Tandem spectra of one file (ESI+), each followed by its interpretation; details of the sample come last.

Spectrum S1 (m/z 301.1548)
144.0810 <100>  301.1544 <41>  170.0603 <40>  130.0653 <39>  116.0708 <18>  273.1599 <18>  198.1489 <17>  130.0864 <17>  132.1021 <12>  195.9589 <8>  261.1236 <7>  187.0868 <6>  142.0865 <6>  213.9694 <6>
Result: Ion formula C17H21N2O3+; adduct and structure open. RT 2.7 min.
Assigned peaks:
  301.1544 C17H21N2O3+ precursor
  273.1599 C16H21N2O2+
  261.1236 C14H17N2O3+
  187.0868 C11H11N2O+
  170.0603 C11H8NO+
  144.0810 C10H10N+
  142.0865 C7H12NO2+
  132.1021 C6H14NO2+
  130.0864 C6H12NO2+
  130.0653 C9H8N+
  116.0708 C5H10NO2+

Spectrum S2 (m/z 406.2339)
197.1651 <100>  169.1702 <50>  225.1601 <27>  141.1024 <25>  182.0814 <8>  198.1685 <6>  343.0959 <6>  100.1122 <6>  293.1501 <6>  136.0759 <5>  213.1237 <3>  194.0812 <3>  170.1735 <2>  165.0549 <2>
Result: Likely formula C21H31N3O5 ([M+H]+, ion C21H32N3O5+). RT 2.8 min.
Assigned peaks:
  293.1501 C15H21N2O4+
  225.1601 C12H21N2O2+
  197.1651 C11H21N2O+
  182.0814 C9H12NO3+
  169.1702 C10H21N2+
  141.1024 C7H13N2O+
  136.0759 C8H10NO+
  100.1122 C6H14N+

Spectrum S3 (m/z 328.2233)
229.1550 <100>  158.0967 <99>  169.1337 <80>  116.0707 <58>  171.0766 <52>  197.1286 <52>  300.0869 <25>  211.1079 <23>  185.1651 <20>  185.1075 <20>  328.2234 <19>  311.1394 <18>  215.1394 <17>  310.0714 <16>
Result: Likely formula C16H29N3O4 ([M+H]+, ion C16H30N3O4+). RT 2.8 min.
Assigned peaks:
  328.2234 C16H30N3O4+ precursor
  229.1550 C11H21N2O3+
  215.1394 C10H19N2O3+
  211.1079 C10H15N2O3+
  197.1286 C10H17N2O2+
  185.1651 C10H21N2O+
  171.0766 C7H11N2O3+
  169.1337 C9H17N2O+
  158.0967 C11H12N+
  116.0707 C5H10NO2+

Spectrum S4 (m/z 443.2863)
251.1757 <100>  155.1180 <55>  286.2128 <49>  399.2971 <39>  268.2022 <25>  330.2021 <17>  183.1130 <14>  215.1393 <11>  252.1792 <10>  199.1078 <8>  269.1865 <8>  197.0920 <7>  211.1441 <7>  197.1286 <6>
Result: Likely formula C21H38N4O6 ([M+H]+, ion C21H39N4O6+). Class: Polypeptides. RT 2.8 min.
Assigned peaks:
  399.2971 C20H39N4O4+
  330.2021 C15H28N3O5+
  286.2128 C14H28N3O3+
  269.1865 C14H25N2O3+
  268.2022 C14H26N3O2+
  251.1757 C14H23N2O2+
  215.1393 C10H19N2O3+
  211.1441 C11H19N2O2+
  199.1078 C9H15N2O3+
  197.1286 C10H17N2O2+
  197.0920 C9H13N2O3+
  183.1130 C9H15N2O2+
  155.1180 C8H15N2O+

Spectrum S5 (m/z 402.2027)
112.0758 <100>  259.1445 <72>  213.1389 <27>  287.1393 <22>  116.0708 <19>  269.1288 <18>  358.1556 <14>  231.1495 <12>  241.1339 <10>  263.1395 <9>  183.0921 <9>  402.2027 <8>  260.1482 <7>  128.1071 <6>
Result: Likely formula C21H27N3O5 ([M+H]+, ion C21H28N3O5+). RT 2.8 min.
Assigned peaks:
  402.2027 C21H28N3O5+ precursor
  287.1393 C16H19N2O3+
  269.1288 C16H17N2O2+
  263.1395 C14H19N2O3+
  259.1445 C15H19N2O2+
  241.1339 C15H17N2O+
  231.1495 C14H19N2O+
  213.1389 C14H17N2+
  183.0921 C12H11N2+
  128.1071 C7H14NO+
  116.0708 C5H10NO2+
  112.0758 C6H10NO+

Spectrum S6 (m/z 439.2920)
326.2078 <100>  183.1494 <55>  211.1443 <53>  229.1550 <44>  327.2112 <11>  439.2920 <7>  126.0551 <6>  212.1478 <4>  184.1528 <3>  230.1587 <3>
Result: Likely formula C22H38N4O5 ([M+H]+, ion C22H39N4O5+). Class: Polypeptides. RT 2.8 min.
Structure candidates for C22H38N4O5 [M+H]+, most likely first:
  CC(C)CC(N)C(=O)N1CCCC1C(=O)N1CCCC1C(=O)NC(CC(C)C)C(=O)O (0.09)
  CCC(C)C(N)C(=O)N1CCCC1C(=O)N1CCCC1C(=O)NC(CC(C)C)C(=O)O (in silico) (0.07)
  CCC(C)C(NC(=O)C1CCCN1C(=O)C1CCCN1C(=O)C(N)CC(C)C)C(=O)O (in silico) (0.04)
  CCC(C)C(N)C(=O)N1CCCC1C(=O)N1CCCC1C(=O)NC(C(=O)O)C(C)CC (in silico) (0.04)
  none of these (0.76)
Assigned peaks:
  439.2920 C22H39N4O5+ precursor
  326.2078 C16H28N3O4+
  229.1550 C11H21N2O3+
  211.1443 C11H19N2O2+
  183.1494 C10H19N2O+
  126.0551 C6H8NO2+

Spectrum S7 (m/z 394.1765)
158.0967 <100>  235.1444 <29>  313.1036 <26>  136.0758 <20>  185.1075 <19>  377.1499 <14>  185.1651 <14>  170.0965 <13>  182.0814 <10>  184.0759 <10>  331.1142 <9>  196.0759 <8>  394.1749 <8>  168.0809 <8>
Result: Likely formula C22H23N3O4 ([M+H]+, ion C22H24N3O4+). RT 2.8 min.
Structure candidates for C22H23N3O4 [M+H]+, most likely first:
  CC1NC(C(=O)NC(Cc2ccc(O)cc2)C(=O)O)Cc2c1[nH]c1ccccc21 (in silico) (0.16)
  none of these (0.84)
Assigned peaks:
  394.1749 C22H24N3O4+ precursor
  377.1499 C22H21N2O4+
  235.1444 C13H19N2O2+
  196.0759 C13H10NO+
  185.1075 C12H13N2+
  184.0759 C12H10NO+
  182.0814 C9H12NO3+
  170.0965 C12H12N+
  168.0809 C12H10N+
  158.0967 C11H12N+
  136.0758 C8H10NO+

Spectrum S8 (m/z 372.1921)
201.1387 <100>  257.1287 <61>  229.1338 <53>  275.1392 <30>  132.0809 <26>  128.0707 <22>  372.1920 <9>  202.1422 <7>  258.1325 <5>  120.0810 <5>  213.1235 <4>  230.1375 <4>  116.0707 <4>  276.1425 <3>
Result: Likely formula C20H25N3O4 ([M+H]+, ion C20H26N3O4+). Class: Carboxylic acids and derivatives. RT 2.9 min.
Assigned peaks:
  372.1920 C20H26N3O4+ precursor
  275.1392 C15H19N2O3+
  257.1287 C15H17N2O2+
  229.1338 C14H17N2O+
  213.1235 C10H17N2O3+
  201.1387 C13H17N2+
  132.0809 C9H10N+
  128.0707 C6H10NO2+
  120.0810 C8H10N+

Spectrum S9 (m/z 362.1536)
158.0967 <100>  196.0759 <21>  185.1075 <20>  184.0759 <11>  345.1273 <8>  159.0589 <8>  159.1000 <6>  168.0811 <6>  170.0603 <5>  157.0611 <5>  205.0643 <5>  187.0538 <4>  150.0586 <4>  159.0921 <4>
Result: Likely formula C18H23N3O3S ([M+H]+, ion C18H24N3O3S+). Class: Carboxylic acids and derivatives. RT 2.9 min.
Structure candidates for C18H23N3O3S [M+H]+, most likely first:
  CSCCC(NC(=O)C1Cc2c([nH]c3ccccc23)C(C)N1)C(=O)O (in silico) (0.18)
  none of these (0.82)
Assigned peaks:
  345.1273 C18H21N2O3S+
  185.1075 C12H13N2+
  159.0589 C6H11N2OS+
  158.0967 C11H12N+
  157.0611 C6H9N2O3+

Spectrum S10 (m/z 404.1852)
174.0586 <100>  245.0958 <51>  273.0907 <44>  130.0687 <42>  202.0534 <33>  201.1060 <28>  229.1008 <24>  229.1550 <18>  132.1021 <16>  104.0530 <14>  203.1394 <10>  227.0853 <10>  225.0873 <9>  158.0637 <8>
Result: Likely formula C17H29N3O6S ([M+H]+, ion C17H30N3O6S+). Class: Carboxylic acids and derivatives. RT 2.9 min.
Assigned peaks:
  273.0907 C11H17N2O4S+
  245.0958 C10H17N2O3S+
  229.1550 C11H21N2O3+
  229.1008 C10H17N2O2S+
  227.0853 C10H15N2O2S+
  225.0873 C10H13N2O4+
  203.1394 C9H19N2O3+
  202.0534 C8H12NO3S+
  201.1060 C9H17N2OS+
  174.0586 C7H12NO2S+
  158.0637 C7H12NOS+
  132.1021 C6H14NO2+
  130.0687 C6H12NS+
  104.0530 C4H10NS+

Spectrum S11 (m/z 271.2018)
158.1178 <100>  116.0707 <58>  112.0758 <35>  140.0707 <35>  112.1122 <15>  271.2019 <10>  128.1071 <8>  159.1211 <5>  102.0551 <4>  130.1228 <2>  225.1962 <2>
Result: Likely formula C14H26N2O3 ([M+H]+, ion C14H27N2O3+). Class: Carboxylic acids and derivatives. RT 2.9 min.
Structure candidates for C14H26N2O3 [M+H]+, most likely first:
  CC(C)CC(NC(C)C(=O)NC1CCCC1)C(=O)O (0.43)
  CC(C)CC(NC(C)C(=O)N1CCCCC1)C(=O)O (0.07)
  none of these (0.50)
Assigned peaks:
  271.2019 C14H27N2O3+ precursor
  158.1178 C8H16NO2+
  140.0707 C7H10NO2+
  128.1071 C7H14NO+
  116.0707 C5H10NO2+
  112.1122 C7H14N+
  112.0758 C6H10NO+

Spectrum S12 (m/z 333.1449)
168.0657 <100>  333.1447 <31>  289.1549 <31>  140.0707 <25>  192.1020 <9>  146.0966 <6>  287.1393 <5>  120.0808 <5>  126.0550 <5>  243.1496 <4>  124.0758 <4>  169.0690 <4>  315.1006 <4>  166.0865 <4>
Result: Likely formula C17H20N2O5 ([M+H]+, ion C17H21N2O5+). Class: Carboxylic acids and derivatives. RT 3.0 min.
Assigned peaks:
  333.1447 C17H21N2O5+ precursor
  289.1549 C16H21N2O3+
  287.1393 C16H19N2O3+
  243.1496 C15H19N2O+
  192.1020 C11H14NO2+
  168.0657 C8H10NO3+
  146.0966 C10H12N+
  140.0707 C7H10NO2+
  126.0550 C6H8NO2+
  124.0758 C7H10NO+
  120.0808 C8H10N+

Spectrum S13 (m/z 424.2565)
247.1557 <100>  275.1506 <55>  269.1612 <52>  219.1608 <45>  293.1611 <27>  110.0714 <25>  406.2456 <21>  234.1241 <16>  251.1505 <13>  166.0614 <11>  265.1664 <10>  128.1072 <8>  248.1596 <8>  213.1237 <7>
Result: Likely formula C20H33N5O5 ([M+H]+, ion C20H34N5O5+). Class: Polypeptides. RT 3.0 min.
Assigned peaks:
  406.2456 C20H32N5O4+
  293.1611 C14H21N4O3+
  275.1506 C14H19N4O2+
  269.1612 C12H21N4O3+
  265.1664 C13H21N4O2+
  251.1505 C12H19N4O2+
  247.1557 C13H19N4O+
  234.1241 C12H16N3O2+
  219.1608 C12H19N4+
  213.1237 C10H17N2O3+
  166.0614 C7H8N3O2+
  128.1072 C7H14NO+
  110.0714 C5H8N3+

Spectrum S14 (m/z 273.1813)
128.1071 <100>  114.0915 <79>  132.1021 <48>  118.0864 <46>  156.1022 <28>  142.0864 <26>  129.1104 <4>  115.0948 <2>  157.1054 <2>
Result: Likely formula C13H24N2O4 ([M+H]+, ion C13H25N2O4+). Class: Carboxylic acids and derivatives. RT 3.0 min.
Assigned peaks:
  156.1022 C8H14NO2+
  142.0864 C7H12NO2+
  132.1021 C6H14NO2+
  128.1071 C7H14NO+
  118.0864 C5H12NO2+
  114.0915 C6H12NO+

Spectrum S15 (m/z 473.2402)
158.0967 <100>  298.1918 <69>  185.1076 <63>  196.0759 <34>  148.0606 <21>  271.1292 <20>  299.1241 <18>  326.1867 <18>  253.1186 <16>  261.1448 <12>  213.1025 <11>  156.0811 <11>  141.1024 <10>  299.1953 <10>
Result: Likely formula C24H32N4O6 ([M+H]+, ion C24H33N4O6+). RT 3.0 min.
Assigned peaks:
  326.1867 C19H24N3O2+
  299.1241 C13H19N2O6+
  298.1918 C18H24N3O+
  271.1292 C12H19N2O5+
  261.1448 C11H21N2O5+
  253.1186 C12H17N2O4+
  213.1025 C13H13N2O+
  196.0759 C13H10NO+
  185.1076 C12H13N2+
  158.0967 C11H12N+
  156.0811 C11H10N+
  148.0606 C5H10NO4+
  141.1024 C7H13N2O+

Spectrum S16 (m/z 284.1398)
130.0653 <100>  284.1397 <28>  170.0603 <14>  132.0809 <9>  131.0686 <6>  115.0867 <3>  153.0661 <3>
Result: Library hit: cyclo(L-Trp-L-Pro); C16H17N3O2; [M+H]+; O=C1NC(Cc2c[nH]c3ccccc23)C(=O)N2CCCC12. Belongs to Organic acids and derivatives > Carboxylic acids and derivatives. RT 3.1 min.
Assigned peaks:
  284.1397 C16H18N3O2+ precursor
  170.0603 C11H8NO+
  153.0661 C7H9N2O2+ from *C1NC(=O)C2CCCN2C1=O
  132.0809 C9H10N+ from *Cc1c[nH]c2ccccc12
  130.0653 C9H8N+ indolylmethyl (quinolinium)
  115.0867 C5H11N2O+

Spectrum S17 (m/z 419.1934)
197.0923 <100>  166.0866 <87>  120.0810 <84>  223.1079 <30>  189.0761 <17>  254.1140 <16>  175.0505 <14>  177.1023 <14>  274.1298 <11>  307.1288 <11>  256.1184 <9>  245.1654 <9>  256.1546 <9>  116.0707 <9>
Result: Likely formula C20H26N4O6 ([M+H]+, ion C20H27N4O6+). RT 3.1 min.
Assigned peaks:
  307.1288 C15H19N2O5+
  274.1298 C12H20NO6+
  256.1546 C13H22NO4+
  256.1184 C12H18NO5+
  254.1140 C11H16N3O4+
  245.1654 C15H21N2O+
  223.1079 C11H15N2O3+
  197.0923 C9H13N2O3+
  189.0761 C8H13O5+
  177.1023 C10H13N2O+
  175.0505 C9H7N2O2+
  166.0866 C9H12NO2+
  120.0810 C8H10N+
  116.0707 C5H10NO2+

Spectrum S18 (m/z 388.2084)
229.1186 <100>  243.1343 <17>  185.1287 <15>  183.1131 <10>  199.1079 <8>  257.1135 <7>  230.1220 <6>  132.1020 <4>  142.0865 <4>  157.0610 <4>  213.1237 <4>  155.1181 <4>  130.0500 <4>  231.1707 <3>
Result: Likely formula C17H29N3O7 ([M+H]+, ion C17H30N3O7+). RT 3.1 min.
Assigned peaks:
  257.1135 C11H17N2O5+
  243.1343 C11H19N2O4+
  229.1186 C10H17N2O4+
  199.1079 C9H15N2O3+
  185.1287 C9H17N2O2+
  183.1131 C9H15N2O2+
  142.0865 C7H12NO2+
  132.1020 C6H14NO2+

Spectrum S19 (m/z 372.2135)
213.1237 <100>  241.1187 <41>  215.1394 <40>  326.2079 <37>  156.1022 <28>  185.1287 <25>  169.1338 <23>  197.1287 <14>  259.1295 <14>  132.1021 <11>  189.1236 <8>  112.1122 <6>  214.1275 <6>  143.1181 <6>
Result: Likely formula C17H29N3O6 ([M+H]+, ion C17H30N3O6+). Class: Carboxylic acids and derivatives. RT 3.1 min.
Assigned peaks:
  326.2079 C16H28N3O4+
  259.1295 C11H19N2O5+
  241.1187 C11H17N2O4+
  215.1394 C10H19N2O3+
  213.1237 C10H17N2O3+
  197.1287 C10H17N2O2+
  189.1236 C8H17N2O3+
  185.1287 C9H17N2O2+
  169.1338 C9H17N2O+
  156.1022 C8H14NO2+
  143.1181 C7H15N2O+
  132.1021 C6H14NO2+
  112.1122 C7H14N+

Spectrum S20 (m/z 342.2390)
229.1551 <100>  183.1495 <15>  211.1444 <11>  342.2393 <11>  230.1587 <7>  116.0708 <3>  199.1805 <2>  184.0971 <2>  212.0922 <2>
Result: diprotin A, CCC(C)C(N)C(=O)N1CCCC1C(=O)NC(C(=O)O)C(C)CC or a close isomer (C17H31N3O4, [M+H]+). Class: Carboxylic acids and derivatives. RT 3.2 min.
Structure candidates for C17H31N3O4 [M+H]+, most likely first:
  diprotin A, CCC(C)C(N)C(=O)N1CCCC1C(=O)NC(C(=O)O)C(C)CC (0.19)
  Leu-Pro-Ile, CCC(C)C(NC(=O)C1CCCN1C(=O)C(N)CC(C)C)C(=O)O (0.07)
  Ile-Pro-Leu, CCC(C)C(N)C(=O)N1CCCC1C(=O)NC(CC(C)C)C(=O)O (0.06)
  Leu-Pro-Leu, CC(C)CC(N)C(=O)N1CCCC1C(=O)NC(CC(C)C)C(=O)O (0.05)
  none of these (0.63)
Assigned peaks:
  342.2393 C17H32N3O4+ precursor
  229.1551 C11H21N2O3+
  211.1444 C11H19N2O2+
  183.1495 C10H19N2O+

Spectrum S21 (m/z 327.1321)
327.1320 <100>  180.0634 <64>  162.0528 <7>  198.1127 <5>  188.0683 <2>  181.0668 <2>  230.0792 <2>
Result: Likely formula C16H20N2O4 ([M+Na]+, ion C16H20N2NaO4+). RT 3.2 min.
Assigned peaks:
  327.1320 C16H20N2NaO4+ precursor
  198.1127 C10H16NO3+
  180.0634 C7H11NNaO3+
  162.0528 C7H9NNaO2+

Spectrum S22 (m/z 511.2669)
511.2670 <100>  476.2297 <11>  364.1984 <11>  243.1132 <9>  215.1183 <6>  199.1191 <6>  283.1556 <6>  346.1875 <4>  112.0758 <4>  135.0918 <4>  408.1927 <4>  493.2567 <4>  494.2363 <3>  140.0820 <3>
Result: Likely formula C26H34N6O5 ([M+H]+, ion C26H35N6O5+). Class: Polypeptides. RT 3.2 min.
Assigned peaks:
  511.2670 C26H35N6O5+ precursor
  493.2567 C26H33N6O4+
  476.2297 C26H30N5O4+
  408.1927 C23H26N3O4+
  364.1984 C17H26N5O4+
  346.1875 C17H24N5O3+
  283.1556 C16H19N4O+
  243.1132 C14H15N2O2+
  215.1183 C13H15N2O+
  199.1191 C8H15N4O2+
  140.0820 C6H10N3O+
  135.0918 C8H11N2+
  112.0758 C6H10NO+

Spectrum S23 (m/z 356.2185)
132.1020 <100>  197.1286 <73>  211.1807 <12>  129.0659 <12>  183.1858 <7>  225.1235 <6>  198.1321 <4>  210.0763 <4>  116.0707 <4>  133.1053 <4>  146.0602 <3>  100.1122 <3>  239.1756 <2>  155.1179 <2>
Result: Likely formula C17H29N3O5 ([M+H]+, ion C17H30N3O5+). RT 3.2 min.
Assigned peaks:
  225.1235 C11H17N2O3+
  211.1807 C12H23N2O+
  210.0763 C10H12NO4+
  197.1286 C10H17N2O2+
  183.1858 C11H23N2+
  132.1020 C6H14NO2+
  129.0659 C5H9N2O2+

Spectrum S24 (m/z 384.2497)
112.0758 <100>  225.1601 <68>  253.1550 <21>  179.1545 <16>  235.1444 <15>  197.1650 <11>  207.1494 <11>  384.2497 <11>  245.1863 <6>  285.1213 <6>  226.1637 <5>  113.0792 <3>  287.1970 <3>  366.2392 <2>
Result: Likely formula C19H33N3O5 ([M+H]+, ion C19H34N3O5+). Class: Carboxylic acids and derivatives. RT 3.2 min.
Assigned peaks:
  384.2497 C19H34N3O5+ precursor
  253.1550 C13H21N2O3+
  245.1863 C12H25N2O3+
  235.1444 C13H19N2O2+
  225.1601 C12H21N2O2+
  207.1494 C12H19N2O+
  197.1650 C11H21N2O+
  179.1545 C11H19N2+
  112.0758 C6H10NO+

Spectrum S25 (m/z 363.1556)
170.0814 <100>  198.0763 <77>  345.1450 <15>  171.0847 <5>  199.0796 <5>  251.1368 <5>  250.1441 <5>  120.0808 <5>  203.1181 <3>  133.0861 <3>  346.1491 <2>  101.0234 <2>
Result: Likely formula C18H22N2O6 ([M+H]+, ion C18H23N2O6+). Class: Carboxylic acids and derivatives. RT 3.2 min.
Structure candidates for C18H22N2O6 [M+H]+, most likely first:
  O=C(O)CCC(=O)N1CCCC1C(=O)NC(Cc1ccccc1)C(=O)O (in silico) (0.19)
  none of these (0.81)
Assigned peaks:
  345.1450 C18H21N2O5+
  250.1441 C14H20NO3+
  198.0763 C9H12NO4+
  170.0814 C8H12NO3+
  120.0808 C8H10N+

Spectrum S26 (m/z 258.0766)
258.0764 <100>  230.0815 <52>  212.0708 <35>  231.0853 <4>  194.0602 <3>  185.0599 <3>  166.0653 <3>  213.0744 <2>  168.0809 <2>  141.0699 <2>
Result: Likely formula C14H11NO4 ([M+H]+, ion C14H12NO4+). RT 3.3 min.
Assigned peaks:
  258.0764 C14H12NO4+ precursor
  230.0815 C13H12NO3+
  212.0708 C13H10NO2+
  194.0602 C13H8NO+
  185.0599 C12H9O2+
  166.0653 C12H8N+

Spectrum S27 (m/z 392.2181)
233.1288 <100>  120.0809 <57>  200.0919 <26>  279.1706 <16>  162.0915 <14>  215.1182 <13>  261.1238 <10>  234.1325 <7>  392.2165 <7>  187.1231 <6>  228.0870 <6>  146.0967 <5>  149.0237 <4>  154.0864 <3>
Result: Likely formula C20H29N3O5 ([M+H]+, ion C20H30N3O5+). RT 3.3 min.
Assigned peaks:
  392.2165 C20H30N3O5+ precursor
  279.1706 C15H23N2O3+
  261.1238 C14H17N2O3+
  233.1288 C13H17N2O2+
  228.0870 C10H14NO5+
  215.1182 C13H15N2O+
  200.0919 C9H14NO4+
  187.1231 C12H15N2+
  162.0915 C10H12NO+
  146.0967 C10H12N+
  120.0809 C8H10N+

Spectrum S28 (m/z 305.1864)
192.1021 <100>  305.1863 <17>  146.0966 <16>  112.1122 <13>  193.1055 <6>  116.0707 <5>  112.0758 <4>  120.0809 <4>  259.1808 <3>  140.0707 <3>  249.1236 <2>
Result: Likely formula C17H24N2O3 ([M+H]+, ion C17H25N2O3+). Class: Carboxylic acids and derivatives. RT 3.3 min.
Assigned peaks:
  305.1863 C17H25N2O3+ precursor
  192.1021 C11H14NO2+
  146.0966 C10H12N+
  116.0707 C5H10NO2+
  112.1122 C7H14N+

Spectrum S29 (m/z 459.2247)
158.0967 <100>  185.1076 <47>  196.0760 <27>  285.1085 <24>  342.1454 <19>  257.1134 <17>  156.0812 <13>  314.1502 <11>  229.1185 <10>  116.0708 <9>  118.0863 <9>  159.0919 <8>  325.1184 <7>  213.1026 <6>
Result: Likely formula C23H30N4O6 ([M+H]+, ion C23H31N4O6+). Class: Carboxylic acids and derivatives. RT 3.3 min.
Assigned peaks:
  342.1454 C18H20N3O4+
  325.1184 C18H17N2O4+
  314.1502 C17H20N3O3+
  285.1085 C12H17N2O6+
  257.1134 C11H17N2O5+
  229.1185 C10H17N2O4+
  213.1026 C13H13N2O+
  196.0760 C13H10NO+
  185.1076 C12H13N2+
  159.0919 C10H11N2+
  158.0967 C11H12N+
  156.0812 C11H10N+
  118.0863 C5H12NO2+
  116.0708 C5H10NO2+

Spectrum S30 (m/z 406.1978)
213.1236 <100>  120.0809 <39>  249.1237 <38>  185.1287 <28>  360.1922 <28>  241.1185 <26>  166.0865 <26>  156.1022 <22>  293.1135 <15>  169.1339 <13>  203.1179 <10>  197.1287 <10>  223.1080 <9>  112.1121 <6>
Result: Likely formula C20H27N3O6 ([M+H]+, ion C20H28N3O6+). RT 3.3 min.
Assigned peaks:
  360.1922 C19H26N3O4+
  293.1135 C14H17N2O5+
  249.1237 C13H17N2O3+
  241.1185 C11H17N2O4+
  223.1080 C11H15N2O3+
  213.1236 C10H17N2O3+
  203.1179 C12H15N2O+
  197.1287 C10H17N2O2+
  185.1287 C9H17N2O2+
  169.1339 C9H17N2O+
  166.0865 C9H12NO2+
  156.1022 C8H14NO2+
  120.0809 C8H10N+
  112.1121 C7H14N+

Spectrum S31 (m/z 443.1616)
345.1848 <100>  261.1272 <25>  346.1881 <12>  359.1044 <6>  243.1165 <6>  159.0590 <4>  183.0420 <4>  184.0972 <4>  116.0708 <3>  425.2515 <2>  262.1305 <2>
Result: Likely formula C16H31N2O8PS ([M+H]+, ion C16H32N2O8PS+). Class: Carboxylic acids and derivatives. RT 3.4 min.
Structure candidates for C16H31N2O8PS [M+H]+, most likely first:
  CCCCC(=O)SCCNC(=O)CCNC(=O)C(O)C(C)(C)COP(=O)(O)O (in silico) (0.13)
  CC(C)CC(=O)SCCNC(=O)CCNC(=O)C(O)C(C)(C)COP(=O)(O)O (in silico) (0.06)
  none of these (0.81)
Assigned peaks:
  359.1044 C11H24N2O7PS+
  345.1848 C16H29N2O4S+
  261.1272 C11H21N2O3S+
  243.1165 C11H19N2O2S+
  183.0420 C5H12O5P+
  159.0590 C6H11N2OS+

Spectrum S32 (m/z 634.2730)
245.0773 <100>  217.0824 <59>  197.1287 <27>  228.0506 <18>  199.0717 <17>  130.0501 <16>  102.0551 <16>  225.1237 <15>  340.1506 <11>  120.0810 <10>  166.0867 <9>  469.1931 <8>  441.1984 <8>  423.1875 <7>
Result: Likely formula C29H39N5O11 ([M+H]+, ion C29H40N5O11+). Class: Polypeptides. RT 3.4 min.
Assigned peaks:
  469.1931 C20H29N4O9+
  441.1984 C19H29N4O8+
  340.1506 C15H22N3O6+
  245.0773 C9H13N2O6+
  228.0506 C9H10NO6+
  225.1237 C11H17N2O3+
  217.0824 C8H13N2O5+
  199.0717 C8H11N2O4+
  197.1287 C10H17N2O2+
  166.0867 C9H12NO2+
  130.0501 C5H8NO3+
  120.0810 C8H10N+
  102.0551 C4H8NO2+

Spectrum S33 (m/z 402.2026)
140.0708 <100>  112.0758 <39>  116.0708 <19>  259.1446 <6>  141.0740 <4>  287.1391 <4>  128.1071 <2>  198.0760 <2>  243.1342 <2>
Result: Likely formula C21H27N3O5 ([M+H]+, ion C21H28N3O5+). Class: Polypeptides. RT 3.4 min.
Structure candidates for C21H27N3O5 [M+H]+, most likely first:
  CC(=O)N1CCCC1C(=O)NC(Cc1ccccc1)C(=O)N1CCCC1C(=O)O (in silico) (0.20)
  none of these (0.80)
Assigned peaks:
  287.1391 C16H19N2O3+
  259.1446 C15H19N2O2+
  140.0708 C7H10NO2+
  116.0708 C5H10NO2+
  112.0758 C6H10NO+

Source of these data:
Organism: Chitinophaga sp. OK723
MS platform: Q Exactive
Extract: methanol-water (1:1)
Method: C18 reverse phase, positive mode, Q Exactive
Strain: Chitinophaga sp. OK723
Material: culture supernatant
Medium: R2A
Data set: Populus trees 153 microbial isolates
